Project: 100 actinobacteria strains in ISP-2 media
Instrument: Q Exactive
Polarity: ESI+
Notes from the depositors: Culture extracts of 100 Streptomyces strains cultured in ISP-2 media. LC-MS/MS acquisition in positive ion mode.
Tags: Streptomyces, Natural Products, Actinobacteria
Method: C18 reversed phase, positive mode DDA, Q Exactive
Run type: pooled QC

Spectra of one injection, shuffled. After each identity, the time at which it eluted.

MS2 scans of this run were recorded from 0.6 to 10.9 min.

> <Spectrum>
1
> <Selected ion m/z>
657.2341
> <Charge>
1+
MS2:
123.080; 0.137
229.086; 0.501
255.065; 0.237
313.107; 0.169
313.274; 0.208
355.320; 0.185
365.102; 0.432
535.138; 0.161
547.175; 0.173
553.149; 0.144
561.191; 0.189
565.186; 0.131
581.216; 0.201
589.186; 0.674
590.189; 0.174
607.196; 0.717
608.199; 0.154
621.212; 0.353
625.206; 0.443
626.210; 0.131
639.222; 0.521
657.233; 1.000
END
Ion C37H37O11+, likely [M+H]+ of C37H36O11; structure open. Retention 7.6 min.
Peaks: 657.233 C37H37O11+ precursor; 639.222 C37H35O10+; 625.206 C36H33O10+; 621.212 C37H33O9+; 607.196 C36H31O9+; 589.186 C36H29O8+; 581.216 C35H33O8+; 565.186 C34H29O8+; 561.191 C35H29O7+; 553.149 C32H25O9+; 547.175 C34H27O7+; 365.102 C21H17O6+; 313.107 C18H17O5+; 255.065 C15H11O4+; 229.086 C14H13O3+; 123.080 C8H11O+

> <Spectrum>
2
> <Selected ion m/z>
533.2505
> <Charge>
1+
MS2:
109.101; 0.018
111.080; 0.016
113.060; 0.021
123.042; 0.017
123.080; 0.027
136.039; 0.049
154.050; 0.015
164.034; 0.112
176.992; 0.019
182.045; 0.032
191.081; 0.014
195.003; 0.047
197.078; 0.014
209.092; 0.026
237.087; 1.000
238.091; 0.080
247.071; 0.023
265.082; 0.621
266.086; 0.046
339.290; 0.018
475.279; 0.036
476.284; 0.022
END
Ion C27H37N2O9+, likely [M+H]+ of C27H36N2O9; structure open. Retention 7.8 min.
Peaks: 265.082 C12H13N2O5+; 237.087 C11H13N2O4+; 164.034 C8H6NO3+; 136.039 C7H6NO2+

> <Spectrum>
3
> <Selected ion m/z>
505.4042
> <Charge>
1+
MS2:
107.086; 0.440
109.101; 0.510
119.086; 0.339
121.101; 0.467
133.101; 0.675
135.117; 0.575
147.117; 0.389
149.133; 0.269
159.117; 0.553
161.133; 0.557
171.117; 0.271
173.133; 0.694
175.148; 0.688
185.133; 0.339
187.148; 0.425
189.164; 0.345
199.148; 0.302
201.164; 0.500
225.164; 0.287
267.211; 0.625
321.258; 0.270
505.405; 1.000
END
Ion formula C35H53O2+; adduct and structure open. Another ion of the same compound would help confirm this. Retention 8.2 min.
Peaks: 505.405 C35H53O2+ precursor; 321.258 C24H33+; 267.211 C20H27+; 225.164 C17H21+; 201.164 C15H21+; 199.148 C15H19+; 189.164 C14H21+; 187.148 C14H19+; 185.133 C14H17+; 175.148 C13H19+; 173.133 C13H17+; 171.117 C13H15+; 161.133 C12H17+; 159.117 C12H15+; 149.133 C11H17+; 147.117 C11H15+; 135.117 C10H15+; 133.101 C10H13+; 121.101 C9H13+; 119.086 C9H11+; 109.101 C8H13+; 107.086 C8H11+

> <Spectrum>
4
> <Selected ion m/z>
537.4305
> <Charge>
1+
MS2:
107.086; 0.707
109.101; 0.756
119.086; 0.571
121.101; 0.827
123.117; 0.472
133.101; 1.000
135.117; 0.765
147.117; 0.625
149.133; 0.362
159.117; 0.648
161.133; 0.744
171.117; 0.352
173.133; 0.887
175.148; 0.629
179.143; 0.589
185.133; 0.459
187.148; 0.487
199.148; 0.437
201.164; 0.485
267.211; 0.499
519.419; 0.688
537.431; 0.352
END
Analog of Dehydroeburicoic acid (C=C(CCC(C(=O)O)C1CCC2(C)C3=CCC4C(C)(CCC(O)C4(C)C)C3=CCC12C)C(C)C); mass difference +68.0626, +C5H8. Formula C36H56O3, [M+H]+. The scaffold is a hypothesis. Retention 8.3 min.
Peaks: 537.431 C36H57O3+ precursor; 267.211 C20H27+; 201.164 C15H21+; 199.148 C15H19+; 187.148 C14H19+; 185.133 C14H17+; 175.148 C13H19+; 173.133 C13H17+; 171.117 C13H15+; 161.133 C12H17+; 159.117 C12H15+; 149.133 C11H17+; 147.117 C11H15+; 135.117 C10H15+; 133.101 C10H13+; 123.117 C9H15+; 121.101 C9H13+; 119.086 C9H11+; 109.101 C8H13+; 107.086 C8H11+

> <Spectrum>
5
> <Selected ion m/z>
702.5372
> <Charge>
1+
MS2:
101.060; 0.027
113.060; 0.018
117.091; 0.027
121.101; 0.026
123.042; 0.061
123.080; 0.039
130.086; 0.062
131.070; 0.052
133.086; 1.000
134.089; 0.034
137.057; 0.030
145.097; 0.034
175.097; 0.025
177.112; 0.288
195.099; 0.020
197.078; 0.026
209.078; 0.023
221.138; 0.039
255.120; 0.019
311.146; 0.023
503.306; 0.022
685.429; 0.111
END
Ion C35H76NO12+, likely [M+NH4]+ of C35H72O12; structure open. Retention 8.0 min.
Peaks: 177.112 C8H17O4+; 133.086 C6H13O3+; 131.070 C6H11O3+
Chance of each structure for C35H72O12 [M+NH4]+: 0.25 CCCCCCCCCCCCCOCCOCCOCCOCCOCCOCCOCCOCCOCCOCCOCCO; 0.11 CC(C)CCCCCCCCCCOCCOCCOCCOCCOCCOCCOCCOCCOCCOCCOCCO; 0.64 other

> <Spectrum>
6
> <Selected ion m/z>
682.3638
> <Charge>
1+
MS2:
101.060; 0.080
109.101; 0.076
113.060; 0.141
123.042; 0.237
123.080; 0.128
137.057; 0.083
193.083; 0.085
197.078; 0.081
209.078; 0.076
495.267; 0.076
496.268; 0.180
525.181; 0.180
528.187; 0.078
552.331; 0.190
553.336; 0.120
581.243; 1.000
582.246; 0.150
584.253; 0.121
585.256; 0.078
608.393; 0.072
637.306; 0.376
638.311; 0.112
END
Formula C37H44FN9O3 ([M+H]+), rings plus double bonds: 20. No structure assigned. Retention 8.3 min.
Peaks: 637.306 C35H38FN8O3+; 584.253 C30H31FN9O3+; 581.243 C31H30FN8O3+; 525.181 C27H22FN8O3+; 496.268 C28H32N8O+•; 197.078 C6H9N6O2+; 193.083 C7H9N6O+; 123.080 C8H11O+; 113.060 C6H9O2+; 109.101 C8H13+; 101.060 C5H9O2+

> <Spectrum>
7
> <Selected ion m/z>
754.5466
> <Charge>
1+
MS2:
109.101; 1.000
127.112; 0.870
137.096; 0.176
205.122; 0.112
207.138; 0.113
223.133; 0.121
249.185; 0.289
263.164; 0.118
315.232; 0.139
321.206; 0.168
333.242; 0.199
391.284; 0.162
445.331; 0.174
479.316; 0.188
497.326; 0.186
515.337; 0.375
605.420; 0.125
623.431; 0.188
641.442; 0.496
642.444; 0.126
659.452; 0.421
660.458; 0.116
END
Ion C42H76NO10+, likely [M+NH4]+ of C42H72O10; structure open. Retention 8.4 min.
Peaks: 659.452 C39H63O8+; 641.442 C39H61O7+; 623.431 C39H59O6+; 445.331 C28H45O4+; 391.284 C24H39O4+; 333.242 C21H33O3+; 321.206 C19H29O4+; 315.232 C21H31O2+; 263.164 C16H23O3+; 249.185 C16H25O2+; 223.133 C13H19O3+; 207.138 C13H19O2+; 205.122 C13H17O2+; 137.096 C9H13O+; 127.112 C8H15O+; 109.101 C8H13+

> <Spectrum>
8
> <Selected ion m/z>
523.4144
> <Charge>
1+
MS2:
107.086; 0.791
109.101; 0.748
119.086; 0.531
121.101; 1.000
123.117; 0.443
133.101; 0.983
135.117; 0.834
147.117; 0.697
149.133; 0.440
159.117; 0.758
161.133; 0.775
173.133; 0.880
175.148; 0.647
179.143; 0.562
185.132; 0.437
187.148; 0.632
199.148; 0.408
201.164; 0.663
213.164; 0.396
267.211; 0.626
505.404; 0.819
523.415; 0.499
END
Ion formula C35H55O3+; adduct and structure open. Retention 8.2 min.
Peaks: 523.415 C35H55O3+ precursor; 505.404 C35H53O2+; 267.211 C20H27+; 213.164 C16H21+; 201.164 C15H21+; 199.148 C15H19+; 187.148 C14H19+; 185.132 C14H17+; 179.143 C12H19O+; 175.148 C13H19+; 173.133 C13H17+; 161.133 C12H17+; 159.117 C12H15+; 149.133 C11H17+; 147.117 C11H15+; 135.117 C10H15+; 133.101 C10H13+; 123.117 C9H15+; 121.101 C9H13+; 119.086 C9H11+; 109.101 C8H13+; 107.086 C8H11+

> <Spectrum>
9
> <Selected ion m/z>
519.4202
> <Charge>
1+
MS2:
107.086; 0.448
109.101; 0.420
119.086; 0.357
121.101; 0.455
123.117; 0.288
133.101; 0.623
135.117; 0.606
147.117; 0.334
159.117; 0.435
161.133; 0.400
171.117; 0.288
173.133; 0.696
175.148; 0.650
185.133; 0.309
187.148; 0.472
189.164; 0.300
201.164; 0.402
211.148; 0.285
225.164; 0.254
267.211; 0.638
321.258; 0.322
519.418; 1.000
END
Ion formula C36H55O2+; adduct and structure open. Another ion of the same compound would help confirm this. Retention 8.3 min.
Peaks: 519.418 C36H55O2+ precursor; 321.258 C24H33+; 267.211 C20H27+; 225.164 C17H21+; 211.148 C16H19+; 201.164 C15H21+; 189.164 C14H21+; 187.148 C14H19+; 185.133 C14H17+; 175.148 C13H19+; 173.133 C13H17+; 171.117 C13H15+; 161.133 C12H17+; 159.117 C12H15+; 147.117 C11H15+; 135.117 C10H15+; 133.101 C10H13+; 123.117 C9H15+; 121.101 C9H13+; 119.086 C9H11+; 109.101 C8H13+; 107.086 C8H11+

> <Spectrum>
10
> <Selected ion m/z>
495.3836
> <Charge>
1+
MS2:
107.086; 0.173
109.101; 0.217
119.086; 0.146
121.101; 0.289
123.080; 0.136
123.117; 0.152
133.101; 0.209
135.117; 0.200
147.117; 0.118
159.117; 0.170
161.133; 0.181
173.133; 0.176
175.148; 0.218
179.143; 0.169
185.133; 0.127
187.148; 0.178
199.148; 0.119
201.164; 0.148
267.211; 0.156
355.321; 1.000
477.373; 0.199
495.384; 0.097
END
Ion formula C33H51O3+; adduct and structure open. Retention 7.9 min.
Peaks: 495.384 C33H51O3+ precursor; 477.373 C33H49O2+; 355.321 C22H43O3+; 267.211 C20H27+; 201.164 C15H21+; 199.148 C15H19+; 187.148 C14H19+; 185.133 C14H17+; 179.143 C12H19O+; 175.148 C13H19+; 173.133 C13H17+; 161.133 C12H17+; 159.117 C12H15+; 147.117 C11H15+; 135.117 C10H15+; 133.101 C10H13+; 123.117 C9H15+; 123.080 C8H11O+; 121.101 C9H13+; 119.086 C9H11+; 109.101 C8H13+; 107.086 C8H11+

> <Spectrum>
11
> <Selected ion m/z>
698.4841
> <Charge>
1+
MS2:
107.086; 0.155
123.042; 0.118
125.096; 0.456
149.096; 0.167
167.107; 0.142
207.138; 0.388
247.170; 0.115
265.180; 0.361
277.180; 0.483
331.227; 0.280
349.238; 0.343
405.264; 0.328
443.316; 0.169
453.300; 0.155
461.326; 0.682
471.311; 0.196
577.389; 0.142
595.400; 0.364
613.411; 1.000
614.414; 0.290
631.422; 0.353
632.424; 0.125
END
Ion C38H68NO10+, likely [M+NH4]+ of C38H64O10; structure open. Retention 8.4 min.
Peaks: 631.422 C37H59O8+; 613.411 C37H57O7+; 595.400 C37H55O6+; 461.326 C28H45O5+; 405.264 C24H37O5+; 349.238 C21H33O4+; 331.227 C21H31O3+; 277.180 C17H25O3+; 265.180 C16H25O3+; 247.170 C16H23O2+; 207.138 C13H19O2+; 167.107 C10H15O2+; 149.096 C10H13O+; 125.096 C8H13O+; 107.086 C8H11+

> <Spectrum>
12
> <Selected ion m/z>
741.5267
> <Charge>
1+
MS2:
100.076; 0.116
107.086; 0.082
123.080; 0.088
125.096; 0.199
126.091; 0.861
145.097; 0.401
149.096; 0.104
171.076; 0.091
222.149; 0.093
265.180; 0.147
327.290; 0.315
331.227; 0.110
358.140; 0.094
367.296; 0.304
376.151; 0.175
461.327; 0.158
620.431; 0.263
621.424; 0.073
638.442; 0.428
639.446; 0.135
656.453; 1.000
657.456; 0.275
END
Ion C40H73N2O10+, likely [M+NH4]+ of C40H69NO10; structure open. Retention 7.8 min.
Peaks: 656.453 C39H62NO7+; 638.442 C39H60NO6+; 461.327 C28H45O5+; 376.151 C20H24O7+•; 367.296 C21H39N2O3+; 331.227 C21H31O3+; 327.290 C20H39O3+; 265.180 C16H25O3+; 222.149 C13H20NO2+; 171.076 C7H11N2O3+; 149.096 C10H13O+; 145.097 C6H13N2O2+; 126.091 C7H12NO+; 125.096 C8H13O+; 123.080 C8H11O+; 107.086 C8H11+; 100.076 C5H10NO+
Chance of each structure for C40H69NO10 [M+NH4]+: 0.13 COC1CC(CC2CCC(C)C(C(C)C(N)=O)O2)OC2(OC(C)(C3CCC(C)(C4OC(C5OC(O)(CO)C(C)CC5C)CC4C)O3)CC2C)C1C (in silico); 0.03 COC1CC(CC(O)CCC(C)C=C(C)C(N)=O)OC2(OC(C)(C3CCC(C)(C4OC(C5OC(O)(CO)C(C)CC5C)CC4C)O3)CC2C)C1C (in silico); 0.84 other
